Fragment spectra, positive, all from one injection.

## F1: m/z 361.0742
185.042	100 "C6H10NaO5+"
199.021	63 "C6H8NaO6+"
315.134	7
361.075	36 "C12H18NaO11+ precursor"
Annotation: Ion formula C12H18NaO11+; adduct and structure open. Confidence 0.99. RT = 346 s.
Ranked candidates for C12H18O11 [M+Na]+: ascorbyl glucoside, O=C1OC(C(O)CO)C(O)=C1OC1OC(CO)C(O)C(O)C1O 21% | something else 79%

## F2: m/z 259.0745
100.022	60 "C4H6NS+"
118.032	4 "C4H8NOS+"
146.027	100 "C5H8NO2S+"
213.054	7
213.070	13 "C9H13N2O2S+ (CH2O2 lost)"
231.065	4
259.075	19 "C10H15N2O4S+ precursor"
Annotation: Ion formula C10H15N2O4S+; adduct and structure open. Confidence 0.99. RT = 158 s

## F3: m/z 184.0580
73.029	1 "C3H5O2+"
75.987	1
81.034	1 "C5H5O+"
82.065	1 "C5H8N+"
84.045	2 "C4H6NO+"
84.081	1
85.029	1 "C4H5O2+ (C2H6NNaO2 lost)"
86.035	1
86.096	4
96.042	4 "C3H7NNaO+ (C3H4O3 lost)"
97.029	1 "C5H5O2+ (CH6NNaO2 lost)"
98.060	2 "C5H8NO+ (CH3NaO3 lost)"
102.022	1
103.005	1
110.060	2 "C6H8NO+ (H3NaO3 lost)"
111.020	1
115.037	1 "C3H8NaO3+ (C3H3NO lost)"
116.986	1
119.018	1
124.076	1
125.000	6
133.016	8
134.996	2
138.054	5
138.092	2
142.048	20 "C4H9NNaO3+ (C2H2O lost)"
146.997	1
151.027	2
156.033	6
156.102	2
160.976	2
161.029	1
166.048	19 "C6H9NNaO3+ (H2O lost)"
166.086	2
179.022	1
184.058	100 "C6H11NNaO4+ precursor"
Annotation: Likely formula C6H11NO4 ([M+Na]+, ion C6H11NNaO4+). Likely class: Carboxylic acids and derivatives. Confidence 0.97. RT = 146 s

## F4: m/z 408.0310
117.040	19
118.041	24
119.019	17
120.020	22
135.050	10
136.051	17
138.031	8
145.035	61
146.036	100
158.074	9
160.053	9
163.045	16
164.046	34
172.051	10
176.084	8
185.066	15
186.068	36
188.047	11
189.024	10
190.026	18
195.050	12
196.052	45
202.063	18
212.047	19
213.061	15
214.063	64
216.042	12
228.042	9
230.058	15 "C9H5FN7+"
240.042	38
258.052	36
284.032	18
302.042	21
328.023	9
372.012	13
390.022	16 "C14H6F2N7O3S+ (H2O lost)"
Annotation: Best formula C14H7F2N7O4S as [M+H]+; not identified further. RT = 330 s

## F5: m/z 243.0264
81.034	12 "C5H5O+"
85.029	14 "C4H5O2+"
98.984	100 "H4O4P+"
99.044	6 "C5H7O2+"
109.028	18 "C6H5O2+"
127.039	27 "C6H7O3+"
Annotation: Ion formula C6H12O8P+; adduct and structure open. Confidence 1.00. RT = 262 s

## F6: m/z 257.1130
80.050	3 "C5H6N+"
82.065	14 "C5H8N+"
84.081	20 "C5H10N+"
85.029	4 "C4H5O2+"
96.044	3 "C5H6NO+"
97.029	4 "C5H5O2+"
98.975	2
108.044	50 "C6H6NO+"
109.052	3
116.986	3
125.071	55 "C6H9N2O+"
126.079	4
128.951	3
132.081	3 "C9H10N+"
146.962	2
149.023	11 "C8H5O3+"
150.091	2 "C9H12NO+"
158.997	2
161.047	11 "C9H7NO2+•"
167.118	12 "C9H15N2O+ (C2H2O4 lost)"
185.071	3 "C11H9N2O+ (H8O4 lost)"
240.087	51 "C11H14NO5+ (NH3 lost)"
257.114	100 "C11H17N2O5+ precursor"
Annotation: Ion formula C11H17N2O5+; adduct and structure open. Confidence 1.00. RT = 230 s.
Ranked candidates for C11H16N2O5 [M+H]+: 1-(beta-Ribofuranosyl)-1,4-dihydronicotinamide, NC(=O)C1=CN(C2OC(CO)C(O)C2O)C=CC1 52% | something else 48%

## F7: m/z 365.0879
130.065	10
139.037	26 "C5H8NaO3+"
157.029	10
157.076	5
185.042	17
203.035	76 "C6H12NaO4S+"
203.053	23 "C6H12NaO6+"
203.082	3
301.089	58 "C11H18NaO8+ (CH4OS lost)"
365.087	100 "C12H22NaO9S+ precursor"
Annotation: Likely formula C12H22O9S ([M+Na]+, ion C12H22NaO9S+). Likely class: Fatty Acyls. Confidence 0.96. RT = 182 s.
Ranked candidates for C12H22O9S [M+Na]+: C[S+]([O-])CCCC(OC1OC(CO)C(O)C(O)C1O)C(=O)O (in silico) 11% | something else 89%

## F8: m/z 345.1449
167.085	15 "C13H11+"
177.070	6 "C14H9+"
178.078	7
191.086	22 "C15H11+"
193.102	12 "C15H13+"
195.081	29 "C14H11O+"
203.086	9 "C16H11+"
208.089	7
209.096	6 "C15H13O+"
212.107	14 "C14H14NO+"
219.081	38 "C16H11O+"
221.097	21 "C16H13O+"
223.076	20 "C15H11O2+"
225.091	10 "C15H13O2+"
227.072	7
236.107	56 "C16H14NO+"
237.092	7 "C16H13O2+"
238.123	49 "C16H16NO+"
240.102	47 "C15H14NO2+"
241.087	7 "C15H13O3+"
247.076	8 "C17H11O2+ (CH10N2O3 lost)"
253.134	41 "C16H17N2O+ (C2H4O4 lost)"
254.118	43 "C16H16NO2+ (C2H5NO3 lost)"
264.102	8 "C17H14NO2+ (CH7NO3 lost)"
265.086	49 "C17H13O3+ (CH8N2O2 lost)"
269.080	19 "C16H13O4+ (C2H8N2O lost)"
282.112	100 "C17H16NO3+ (CH5NO2 lost)"
286.107	13 "C16H16NO4+ (C2H5NO lost)"
287.111	6
299.139	69 "C17H19N2O3+ (CH2O2 lost)"
300.123	42 "C17H18NO4+ (CH3NO lost)"
311.091	14
328.118	78 "C18H18NO5+ (NH3 lost)"
345.150	37
Annotation: Likely formula C18H20N2O5 ([M+H]+, ion C18H21N2O5+). Likely class: Carboxylic acids and derivatives. Confidence 0.99. RT = 416 s.
Ranked candidates for C18H20N2O5 [M+H]+: NC(Cc1cccc(-c2cc(CC(N)C(=O)O)ccc2O)c1)C(=O)O (in silico) 9% | NC(Cc1ccccc1-c1cc(O)ccc1CC(N)C(=O)O)C(=O)O 4% | NC(Cc1ccc(-c2cc(CC(N)C(=O)O)ccc2O)cc1)C(=O)O (in silico) 3% | something else 84%

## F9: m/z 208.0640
86.060	100 "C4H8NO+"
102.037	9 "C4H8NS+"
103.021	45 "C4H7OS+"
118.032	12 "C4H8NOS+ (C3H6O3 lost)"
120.048	4 "C4H10NOS+ (C3H4O3 lost)"
120.995	9 "C3H5O3S+ (C4H9NO lost)"
149.027	45 "C5H9O3S+ (C2H5NO lost)"
149.060	5
162.059	15 "C6H12NO2S+ (CH2O2 lost)"
166.053	4 "C5H12NO3S+ (C2H2O lost)"
208.063	5 "C7H14NO4S+ precursor"
Annotation: Likely formula C7H13NO4S ([M+H]+, ion C7H14NO4S+). Likely class: Carboxylic acids and derivatives. Confidence 1.00. RT = 318 s.
Ranked candidates for C7H13NO4S [M+H]+: CC(=O)NCCSCC(O)C(=O)O (in silico) 17% | S-(2-Hydroxyethyl)-N-acetyl-cysteine, CC(=O)NC(CSCCO)C(=O)O 4% | something else 79%

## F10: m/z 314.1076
71.013	14 "C3H3O2+"
85.029	45 "C4H5O2+"
89.023	100 "C3H5O3+"
97.028	12 "C5H5O2+"
107.034	5 "C3H7O4+"
109.029	4 "C6H5O2+"
127.039	13 "C6H7O3+"
135.029	33 "C4H7O5+"
145.050	15 "C6H9O4+"
Annotation: Likely formula C10H16O10 ([M+NH4]+, ion C10H20NO10+). Confidence 0.94. RT = 180 s.
Ranked candidates for C10H16O10 [M+NH4]+: O=CC(OC(=O)C(O)CC(=O)O)C(O)C(O)C(O)CO 10% | O=C(CC(O)C(=O)O)OCC1OC(O)C(O)C(O)C1O (in silico) 9% | O=C(O)CC(O)C(=O)OCC1OC(O)C(O)C(O)C1O 7% | something else 74%

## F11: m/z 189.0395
73.029	5 "C3H5O2+"
87.044	8 "C4H7O2+"
101.023	5 "C4H5O3+ (C3H4O3 lost)"
113.023	100 "C5H5O3+ (C2H4O3 lost)"
115.039	13 "C5H7O3+ (C2H2O3 lost)"
143.034	15 "C6H7O4+ (CH2O2 lost)"
165.021	5
Annotation: Ion formula C7H9O6+; adduct and structure open. Confidence 0.99. RT = 436 s

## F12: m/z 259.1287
74.024	100 "C2H4NO2+"
84.045	94 "C4H6NO+"
84.081	5 "C5H10N+"
130.050	60 "C5H8NO3+"
130.086	75 "C6H12NO2+"
135.044	7 "C8H7O2+"
146.027	5
150.092	9 "C9H12NO+"
161.060	9 "C10H9O2+ (CH10N2O3 lost)"
185.060	5
189.055	4
196.097	31 "C10H14NO3+ (CH5NO2 lost)"
213.054	20
231.065	15
242.103	11 "C11H16NO5+ (NH3 lost)"
259.130	49 "C11H19N2O5+ precursor"
Annotation: Likely formula C11H18N2O5 ([M+H]+, ion C11H19N2O5+). Likely class: Carboxylic acids and derivatives. Confidence 0.89. RT = 207 s.
Ranked candidates for C11H18N2O5 [M+H]+: C=C(C)CC(NC(=O)CCC(N)C(=O)O)C(=O)O (in silico) 12% | something else 88%

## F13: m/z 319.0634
157.011	84 "C4H6NaO5+"
185.042	19 "C6H10NaO5+"
273.094	7
319.063	100 "C10H16NaO10+ precursor"
Annotation: Likely formula C10H16O10 ([M+Na]+, ion C10H16NaO10+). Another ion of the same compound would help confirm this. Confidence 0.92. RT = 177 s

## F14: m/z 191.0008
81.034	14 "C5H5O+"
98.984	5
99.044	12 "C5H7O2+ (CO3S lost)"
109.029	23 "C6H5O2+ (H2O3S lost)"
110.036	100 "C6H6O2+•"
173.071	14
191.001	10 "C6H7O5S+ precursor"
Annotation: Ion formula C6H7O5S+; adduct and structure open. Possibly formed in the source. Confidence 0.98. RT = 307 s

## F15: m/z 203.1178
112.112	9
129.139	6
157.076	7 "C10H9N2+ (C2H6O lost)"
159.068	5
160.076	28 "C10H10NO+ (C2H5N lost)"
171.068	6
174.091	58 "C11H12NO+ (CH3N lost)"
184.076	5
186.091	100 "C12H12NO+ (NH3 lost)"
203.118	4 "C12H15N2O+ precursor"
Annotation: Likely formula C12H14N2O ([M+H]+, ion C12H15N2O+). Confidence 0.98. RT = 241 s.
Ranked candidates for C12H14N2O [M+H]+: Tetrahydroharmol, CC1NCCc2c1[nH]c1cc(O)ccc21 35% | 1-methyl-2,3,4,9-tetrahydro-1H-pyrido[3,4-b]indol-6-ol, CC1NCCc2c1[nH]c1ccc(O)cc21 9% | 1,2,3,4,5,6-hexahydroazepino[4,5-b]indol-8-ol, Oc1ccc2c3c([nH]c2c1)CCNCC3 8% | 1-methyl-2,3,4,9-tetrahydro-1H-pyrido[3,4-b]indol-5-ol, CC1NCCc2c1[nH]c1cccc(O)c21 5% | something else 43%

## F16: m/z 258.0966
81.070	6 "C6H9+"
84.045	4 "C4H6NO+"
112.039	9 "C5H6NO2+"
123.117	11 "C9H15+"
126.019	4 "C5H4NO3+"
126.055	8 "C6H8NO2+"
128.034	22 "C5H6NO3+"
144.029	13 "C5H6NO4+"
154.050	100 "C7H8NO3+"
158.045	14 "C6H8NO4+"
164.023	4
172.061	15 "C7H10NO4+ (C4H6O2 lost)"
186.076	11 "C8H12NO4+ (C3H4O2 lost)"
198.046	5
198.076	15 "C9H12NO4+ (C2H4O2 lost)"
240.056	10
258.097	36 "C11H16NO6+ precursor"
Annotation: Ion formula C11H16NO6+; adduct and structure open. Confidence 0.98. RT = 432 s

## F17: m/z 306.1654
74.060	15 "C3H8NO+"
84.044	28 "C4H6NO+"
85.029	5 "C4H5O2+"
86.097	98 "C5H12N+"
101.071	8 "C4H9N2O+"
102.055	82 "C4H8NO2+"
110.097	6 "C7H12N+"
126.037	5
127.123	6 "C7H15N2+"
129.066	47 "C5H9N2O2+"
132.102	79 "C6H14NO2+"
144.048	40
147.076	100 "C5H11N2O3+"
155.118	9 "C8H15N2O+"
157.061	5 "C6H9N2O3+"
173.128	21 "C8H17N2O2+"
175.071	99 "C6H11N2O4+"
183.112	13 "C9H15N2O2+"
201.124	8 "C9H17N2O3+"
219.134	45 "C9H19N2O4+ (C3H5NO2 lost)"
229.119	6 "C10H17N2O4+ (C2H7NO2 lost)"
288.155	17 "C12H22N3O5+ (H2O lost)"
Annotation: Likely formula C12H23N3O6 ([M+H]+, ion C12H24N3O6+). Confidence 0.98. RT = 245 s.
Ranked candidates for C12H23N3O6 [M+H]+: Ser-Ser-Leu, CC(C)CC(NC(=O)C(CO)NC(=O)C(N)CO)C(=O)O 49% | Ser-Ser-Ile, CCC(C)C(NC(=O)C(CO)NC(=O)C(N)CO)C(=O)O 10% | something else 41%

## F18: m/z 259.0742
74.024	19 "C2H4NO2+"
84.045	21 "C4H6NO+"
100.022	64 "C4H6NS+"
130.050	12 "C5H8NO3+"
130.086	15 "C6H12NO2+"
146.027	100 "C5H8NO2S+"
161.060	4 "C10H9O2+ (H6N2O2S lost)"
196.097	7 "C10H14NO3+ (HNOS lost)"
213.070	26 "C9H13N2O2S+ (CH2O2 lost)"
231.064	6
259.076	23 "C10H15N2O4S+ precursor"
Annotation: Ion formula C10H15N2O4S+; adduct and structure open. Likely class: Carboxylic acids and derivatives. Confidence 0.99. RT = 192 s

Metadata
Organism: Solanum lycopersicum
Mass spectrometer: Q Exactive
Material: Seedling
Extract: methanol-water (1:1)
Method: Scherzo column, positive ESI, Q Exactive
Time: 2 days post planting
Title: Tomato Endophyte Positive Mode
MassIVE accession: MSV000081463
